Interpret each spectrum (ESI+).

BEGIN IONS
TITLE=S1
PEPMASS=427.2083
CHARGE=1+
117.0337 2
145.0280 20 C9H5O2+
149.0578 3
177.0540 100 C10H9O3+
178.0591 14
179.0594 2
191.0223 2
209.0310 2
248.1294 4
265.1535 2
END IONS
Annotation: Ion C20H31N2O8+, likely [M+H]+ of C20H30N2O8; structure open. tR 0.7 min.
Ranked candidates for C20H30N2O8 [M+H]+: COc1cc(C=CC(=O)NCCCCNCC(=O)C(O)C(O)C(O)CO)ccc1O (in silico) (0.21) | none of these (0.79)

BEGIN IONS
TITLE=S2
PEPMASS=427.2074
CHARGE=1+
145.0281 11 C9H5O2+
146.0327 3
147.0438 5 C9H7O2+
167.1166 4
177.0547 100 C10H9O3+
178.0587 13
197.1303 4
248.1287 5 C14H18NO3+ loss of C6H13NO5
343.1636 15 C19H23N2O4+ loss of CH8O4
344.1693 4
END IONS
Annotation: Ion C20H31N2O8+, likely [M+H]+ of C20H30N2O8; structure open. tR 1.8 min.
Ranked candidates for C20H30N2O8 [M+H]+: COc1cc(C=CC(=O)NCCCCNCC(=O)C(O)C(O)C(O)CO)ccc1O (in silico) (0.21) | none of these (0.79)

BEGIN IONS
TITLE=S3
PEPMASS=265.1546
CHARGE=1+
89.0377 3 C7H5+ loss of C7H16N2O3
117.0327 26 C8H5O+ loss of C6H16N2O2
118.0365 3
134.0357 3
135.0425 1 C8H7O2+ loss of C6H14N2O
145.0281 100 C9H5O2+ loss of C5H16N2O
146.0318 11
147.0349 1
149.0593 24 C9H9O2+ from *C=Cc1ccc(O)c(OC)c1
150.0640 2
177.0544 100 C10H9O3+ feruloyl acylium
178.0571 11
179.0616 1
END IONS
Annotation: Level 2: Feruloylputrescine | C14H20N2O3 | [M+H]+ | COc1cc(C=CC(=O)NCCCCN)ccc1O. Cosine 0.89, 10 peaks. tR 1.8 min.

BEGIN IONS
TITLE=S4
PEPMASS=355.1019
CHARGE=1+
117.0343 4 C8H5O+
119.0492 3
135.0433 18 C8H7O2+
136.0474 3
145.0298 11
146.0277 3
147.0441 8
149.0133 4
163.0387 100 C9H7O3+ loss of C7H12O6
164.0418 12
165.0429 2
END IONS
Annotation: Putatively Chlorogenic Acid (C16H18O9, [M+H]+): O=C(C=Cc1ccc(O)c(O)c1)OC1CC(O)(C(=O)O)CC(O)C1O The isomer Cryptochlorogenic acid (O=C(C=Cc1ccc(O)c(O)c1)OC1C(O)CC(O)(C(=O)O)CC1O) fits about as well. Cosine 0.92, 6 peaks. tR 2.0 min.

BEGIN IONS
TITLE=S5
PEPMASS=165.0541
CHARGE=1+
65.0392 4
84.9596 7
91.0543 99 C7H7+ loss of C2H2O3
92.0561 9
95.0488 2
103.0554 2
117.0568 11
118.0606 3
119.0485 100 C8H7O+ loss of CH2O2
120.0526 12
123.0436 3
130.0651 11
132.0807 3
147.0439 61 C9H7O2+ loss of H2O
148.0478 8
END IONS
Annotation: Ion formula C9H9O3+; adduct and structure open. Likely class: Cinnamic acids and derivatives. tR 2.8 min.

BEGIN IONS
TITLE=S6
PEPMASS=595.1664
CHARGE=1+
295.0608 31 C17H11O5+
307.0598 37 C18H11O5+
325.0701 95 C18H13O6+
326.0734 21
337.0710 81 C19H13O6+
349.0724 34
355.0809 62 C19H15O7+
356.0845 20
379.0806 100
380.0859 25
391.0815 48
403.0797 38
409.0903 65
421.0911 55
427.1026 39 C22H19O9+ loss of C5H12O6
439.1021 61
457.1127 75 C23H21O10+ loss of C4H10O5
458.1129 20
463.1011 23 C25H19O9+ loss of C2H12O6
481.1159 28
523.1231 24 C27H23O11+ loss of H8O4
541.1357 31 C27H25O12+ loss of 3 H2O
END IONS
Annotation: Vicenin 2, C27H30O15, [M+H]+, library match (level 2). SMILES o1c(-c2ccc(O)cc2)cc(=O)c2c(O)c(C3OC(CO)C(O)C(O)C3O)c(O)c(C3OC(CO)C(O)C(O)C3O)c12 The spectrum does not separate it from 5,7-dihydroxy-3-(4-hydroxyphenyl)-6,8-bis[3,4,5-trihydroxy-6-(hydroxymethyl)oxan-2-yl]chromen-4-one (O=c1c(-c2ccc(O)cc2)coc2c(C3OC(CO)C(O)C(O)C3O)c(O)c(C3OC(CO)C(O)C(O)C3O)c(O)c12). Compound class: Flavonoids. tR 2.8 min.

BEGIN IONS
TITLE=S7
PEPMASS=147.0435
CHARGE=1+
65.0396 11 C5H5+ loss of C4H2O2
91.0542 100 C7H7+ loss of C2O2
118.0386 8
119.0489 48 C8H7O+ loss of CO
121.0398 5
END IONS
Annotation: Ion formula C9H7O2+; adduct and structure open. tR 2.9 min.

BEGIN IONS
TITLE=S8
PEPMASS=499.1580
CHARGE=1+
147.0433 13 C9H7O2+
148.0478 2
149.0133 1
257.0340 2
258.0652 2
261.0729 100 C12H14NaO5+
262.0772 15
263.0776 2
295.0456 3
313.0599 5
314.0639 1
369.0846 1
END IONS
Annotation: Ion formula C24H28NaO10+; adduct and structure open. tR 2.9 min.

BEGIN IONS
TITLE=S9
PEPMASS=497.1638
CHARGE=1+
119.0505 6
137.0605 14 C8H9O2+
147.0427 8 C9H7O2+
149.0570 5
271.0963 6 C16H15O4+
497.1627 100 C23H29O12+ (precursor)
END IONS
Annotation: Ion formula C23H29O12+; adduct and structure open. tR 3.0 min.

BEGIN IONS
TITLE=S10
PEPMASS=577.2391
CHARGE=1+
145.0284 22 C9H5O2+
151.0404 30
177.0538 100 C10H9O3+
178.0566 14
265.1531 17 C14H21N2O3+
311.2542 10
313.0808 5 C16H13N2O5+
END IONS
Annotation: Ion C28H37N2O11+, likely [M+H]+ of C28H36N2O11; structure open. tR 3.1 min.

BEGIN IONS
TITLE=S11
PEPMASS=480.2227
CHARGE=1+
93.0333 3
106.0411 5
121.0647 15 C8H9O+
125.0594 6 C7H9O2+
134.0354 3
137.0580 3
139.0769 3
149.0590 65 C9H9O2+
150.0628 8
151.0726 2
153.0540 3
153.0905 25 C9H13O2+
154.0957 2
163.0382 6 C9H7O3+
167.0701 7 C9H11O3+
177.0545 53 C10H9O3+
178.0573 5
181.0862 39 C10H13O3+
182.0908 7
191.0710 5 C11H11O3+
209.0806 100 C11H13O4+
210.0842 15
END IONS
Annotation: Ion C24H34NO9+, likely [M+NH4]+ of C24H30O9; structure open. tR 3.1 min.

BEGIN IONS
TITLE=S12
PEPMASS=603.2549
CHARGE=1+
145.0276 9 C9H5O2+
177.0544 100 C10H9O3+
178.0582 12
248.1277 3
265.1542 15 C14H21N2O3+
266.1574 3
321.0973 3
339.1065 3
603.2547 2 C30H39N2O11+ (precursor)
END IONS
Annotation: Ion formula C30H39N2O11+; adduct and structure open. tR 3.3 min.

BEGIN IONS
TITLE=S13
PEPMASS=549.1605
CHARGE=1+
295.0614 26 C17H11O5+
307.0609 30 C18H11O5+
325.0711 40 C18H13O6+
337.0699 90 C19H13O6+
349.0695 41
355.0819 45 C19H15O7+ loss of C7H14O6
379.0814 100
387.0874 26 C23H15O6+ loss of C3H14O7
391.0814 43
405.0970 86 C23H17O7+ loss of C3H12O6
409.0923 55
423.1065 67 C23H19O8+ loss of C3H10O5
427.1042 45 C22H19O9+ loss of C4H10O4
433.0900 45 C24H17O8+ loss of C2H12O5
445.1156 29
451.1033 43 C24H19O9+ loss of C2H10O4
459.1101 58
469.1142 47
477.1199 58 C26H21O9+ loss of H8O4
495.1301 87 C26H23O10+ loss of 3 H2O
496.1333 34
513.1393 54 C26H25O11+ loss of 2 H2O
END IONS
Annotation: Level 3: related to the [M+H]+ ion of Isoschaftoside, O=c1cc(-c2ccc(O)cc2)oc2c(C3OC(CO)C(O)C(O)C3O)c(O)c(C3OCC(O)C(O)C3O)c(O)c12, with -O (-15.9949 Da). Formula C26H28O13, [M+H]+. The link is tentative. tR 3.4 min.

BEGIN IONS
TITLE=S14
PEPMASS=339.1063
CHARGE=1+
117.0335 5 C8H5O+
131.0012 13
145.0277 45 C9H5O2+ loss of C7H14O6
146.0314 8
149.0102 9
149.0581 10 C9H9O2+ loss of C7H10O6
151.0063 14
169.0175 7
177.0542 100 C10H9O3+ loss of C6H10O5
178.0574 9
263.0065 5
END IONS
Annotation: Ion formula C16H19O8+; adduct and structure open. Likely class: Cinnamic acids and derivatives. tR 3.6 min.

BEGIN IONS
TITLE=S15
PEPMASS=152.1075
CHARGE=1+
91.0519 10
92.0484 27 C6H6N+ loss of C3H8O
105.0576 7
106.0654 11 C7H8N+ loss of C2H6O
109.0516 100
110.0578 11
115.0545 5
117.0710 6 C9H9+ loss of H2O + NH3
118.0651 12 C8H8N+ loss of CH6O
119.0729 12
122.0584 15 C7H8NO+ loss of C2H6
123.0321 10
132.0797 13
134.0955 10 C9H12N+ loss of H2O
152.1071 99 C9H14NO+ (precursor)
END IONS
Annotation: Ion C9H14NO+, likely [M+H]+ of C9H13NO; structure open. tR 3.7 min.
Ranked candidates for C9H13NO [M+H]+: 4-butyl-1H-pyridin-2-one, CCCCc1cc[nH]c(=O)c1 (0.14) | 6-butyl-1H-pyridin-2-one, CCCCc1cccc(=O)[nH]1 (0.11) | 4-butan-2-yl-1H-pyridin-2-one, CCC(C)c1cc[nH]c(=O)c1 (0.03) | 6-butan-2-yl-1H-pyridin-2-one, CCC(C)c1cccc(=O)[nH]1 (0.03) | none of these (0.69)

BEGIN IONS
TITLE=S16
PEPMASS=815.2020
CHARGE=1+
97.0286 2
145.0279 2
167.0332 2
177.0543 30 C10H9O3+
178.0571 2
245.0813 3
291.0878 4
331.0811 100 C17H15O7+
332.0838 17
333.0875 3
507.1122 13 C23H23O13+
508.1189 3
815.1987 2 C38H39O20+ (precursor)
END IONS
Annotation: COc1cc(-c2cc(=O)c3c(O)cc(OC4OC(C(=O)O)C(O)C(O)C4OC4OC(COC(=O)C=Cc5ccc(O)cc5)C(O)C(O)C4O)cc3o2)cc(OC)c1O or a close isomer (C38H38O20, [M+H]+). Likely class: Flavonoids. tR 3.9 min.

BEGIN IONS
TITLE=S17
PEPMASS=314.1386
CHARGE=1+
89.0387 2 C7H5+
91.0540 4 C7H7+ benzyl/tropylium
93.0696 6 C7H9+
103.0542 11 C8H7+
117.0330 17 C8H5O+ loss of C10H15NO3
118.0357 1
121.0643 69 C8H9O+ from *CCc1ccc(O)cc1
122.0683 6
134.0347 2
145.0280 80 C9H5O2+ loss of C9H15NO2
146.0318 9
149.0592 15 C9H9O2+ from *C=Cc1ccc(O)c(OC)c1
150.0638 1
162.0315 1
163.0379 2 C9H7O3+ caffeoyl acylium
177.0543 100 C10H9O3+ feruloyl acylium
178.0578 12
179.0599 1
194.0816 2 C10H12NO3+ from *NC(=O)C=Cc1ccc(O)c(OC)c1
254.0551 2
282.0533 2
314.1374 4 C18H20NO4+ (precursor)
END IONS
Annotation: feruloyltyramine, C18H19NO4, [M+H]+, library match (level 2). SMILES COc1cc(C=CC(=O)NCCc2ccc(O)cc2)ccc1O. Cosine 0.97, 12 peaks. tR 3.9 min.

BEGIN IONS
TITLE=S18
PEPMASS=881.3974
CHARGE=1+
145.0279 4
177.0541 100 C10H9O3+
178.0584 12
179.0585 2
247.1261 1
247.1451 1
248.1260 5
265.1548 84 C14H21N2O3+
266.1574 14
267.1599 1
291.1325 6 C15H19N2O4+
292.1352 4
441.2019 75
442.2054 16
443.2080 3
460.1722 2
463.1830 11
464.1860 1
END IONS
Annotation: Ion formula C48H57N4O12+; adduct and structure open. Likely class: Cinnamic acids and derivatives. tR 4.0 min.

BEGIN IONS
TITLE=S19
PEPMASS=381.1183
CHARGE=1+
117.0344 3
145.0275 41 C9H5O2+
146.0314 3
147.0405 2
149.0578 8
177.0541 100 C10H9O3+
178.0587 11
179.0635 2
290.2127 10
END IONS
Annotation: Ion formula C18H21O9+; adduct and structure open. Likely class: Cinnamic acids and derivatives. tR 4.1 min.

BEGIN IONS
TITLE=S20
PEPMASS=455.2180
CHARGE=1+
117.0337 2 C8H5O+
145.0277 29 C9H5O2+
146.0305 3
149.0581 4 C9H9O2+
177.0541 100 C10H9O3+
178.0576 10
179.0625 2
262.1446 1 C15H20NO3+ loss of C10H11NO3
279.1696 11 C15H23N2O3+ loss of C10H8O3
280.1727 2
END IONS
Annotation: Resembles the [M+H]+ spectrum of Diferuloyl putrescine (COc1cc(C=CC(=O)NCCCCNC(=O)C=Cc2ccc(O)c(OC)c2)ccc1O, m/z 441.2020); the precursor differs by +CH2. Likely C25H30N2O6, observed as [M+H]+. Reads as one more CH2 (methylated form or homolog). The formula is firmer than the structure. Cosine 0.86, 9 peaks. tR 4.2 min.

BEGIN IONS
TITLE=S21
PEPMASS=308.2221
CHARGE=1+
122.0586 4 C7H8NO+ loss of C11H22O2
123.0678 4
136.0747 9 C8H10NO+ loss of C10H20O2
137.0804 2
150.0914 2
179.1289 17
180.1369 3
192.1387 4 C12H18NO+ loss of C6H12O2
206.1524 3
262.2159 21 C17H28NO+ loss of CH2O2
263.2165 2
290.2112 87 C18H28NO2+ loss of H2O
291.2161 19
292.2136 2
308.2218 100 C18H30NO3+ (precursor)
END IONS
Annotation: Ion C18H30NO3+, likely [M+H]+ of C18H29NO3; structure open. Likely class: Pyridines and derivatives. tR 4.2 min.

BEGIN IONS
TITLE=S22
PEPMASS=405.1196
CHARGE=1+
130.9991 4
164.9844 4
167.0713 4
270.0536 4
315.0492 33 C16H11O7+ loss of C4H10O2
316.0548 9
331.0816 100 C17H15O7+ loss of C3H6O2
332.0854 21
405.1238 13
END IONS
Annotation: Ion C20H21O9+, likely [M+H]+ of C20H20O9; structure open. Likely class: Flavonoids. tR 4.2 min.

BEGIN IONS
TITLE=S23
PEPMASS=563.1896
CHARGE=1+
147.0438 17 C9H7O2+
167.0686 7 C9H11O3+
177.0538 4
306.0872 4
307.0966 6 C19H15O4+
321.1075 5
325.1118 3
335.0855 3
339.1249 4 C20H19O5+
349.1056 16 C21H17O5+
350.1120 8
351.0843 7 C20H15O6+
352.0949 3
357.1375 5
366.1096 16
367.1140 10
368.1228 4
381.1345 100 C22H21O6+ loss of C9H10O4
382.1345 19
383.1408 6
399.1439 27 C22H23O7+ loss of C9H8O3
400.1498 7
END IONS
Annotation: Ion formula C31H31O10+; adduct and structure open. tR 5.0 min.

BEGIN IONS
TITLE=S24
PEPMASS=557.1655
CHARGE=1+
109.0281 2
117.0329 2
127.0387 1
145.0279 19 C9H5O2+
146.0312 2
149.0585 2
169.0489 22 C8H9O4+
170.0525 2
177.0542 100 C10H9O3+
178.0573 13
179.0591 1
285.0749 3
303.0855 2
345.0952 1
END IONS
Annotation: Ion formula C28H29O12+; adduct and structure open. Likely class: Cinnamic acids and derivatives. tR 5.0 min.

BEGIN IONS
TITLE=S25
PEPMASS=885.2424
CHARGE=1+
109.0269 1
145.0283 1 C9H5O2+
169.0501 2 C8H9O4+
177.0544 15 C10H9O3+
178.0570 3
199.0361 1 C10H8NaO3+
329.0854 1
333.0728 1
343.0791 12
344.0828 2
345.0974 1 C18H17O7+
385.0897 2
419.0668 1
437.0750 2
451.1086 2
461.0773 2
571.1126 1
579.1465 6
580.1497 2
597.1567 3
598.1617 1
885.2426 100 C40H46NaO21+ (precursor)
END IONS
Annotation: COc1cc(C=CC(=O)OCC2OC(COC(C)=O)(OC3OC(COC(C)=O)C(OC(C)=O)C(O)C3OC(C)=O)C(OC(=O)C=Cc3ccc(O)c(OC)c3)C2O)ccc1O or a close isomer (C40H46O21, [M+Na]+). Likely class: Carboxylic acids and derivatives. tR 5.0 min.
Ranked candidates for C40H46O21 [M+Na]+: COc1cc(C=CC(=O)OCC2OC(COC(C)=O)(OC3OC(COC(C)=O)C(OC(C)=O)C(O)C3OC(C)=O)C(OC(=O)C=Cc3ccc(O)c(OC)c3)C2O)ccc1O (0.17) | COc1cc(C=CC(=O)OCC2OC(COC(C)=O)(OC3OC(COC(C)=O)C(O)C(OC(C)=O)C3OC(C)=O)C(OC(=O)C=Cc3ccc(O)c(OC)c3)C2O)ccc1O (0.10) | COc1cc(C=CC(=O)OCC2OC(COC(C)=O)(OC3OC(COC(C)=O)C(OC(C)=O)C(OC(C)=O)C3O)C(OC(=O)C=Cc3ccc(O)c(OC)c3)C2O)ccc1O (0.06) | COc1cc(C=CC(=O)OCC2OC(CO)(OC3OC(COC(C)=O)C(OC(C)=O)C(O)C3OC(C)=O)C(OC(=O)C=Cc3ccc(OC(C)=O)c(OC)c3)C2O)ccc1O (in silico) (0.04) | none of these (0.63)

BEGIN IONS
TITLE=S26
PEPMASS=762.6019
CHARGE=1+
124.9995 3
184.0729 100 C5H15NO4P+
185.0758 11
186.0779 3
762.6049 11 C42H85NO8P+ (precursor)
END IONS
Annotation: Ion C42H85NO8P+, likely [M+H]+ of C42H84NO8P; structure open. Likely class: Glycerophospholipids. tR 8.2 min.

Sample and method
Sample origin: Mus musculus
Mass spectrometer: maXis
Study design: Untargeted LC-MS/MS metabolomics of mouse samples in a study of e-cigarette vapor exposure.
Run details: extract: methanol; method: C18 reversed-phase UHPLC, positive mode, maXis Impact
Study: SEED - - E-cig
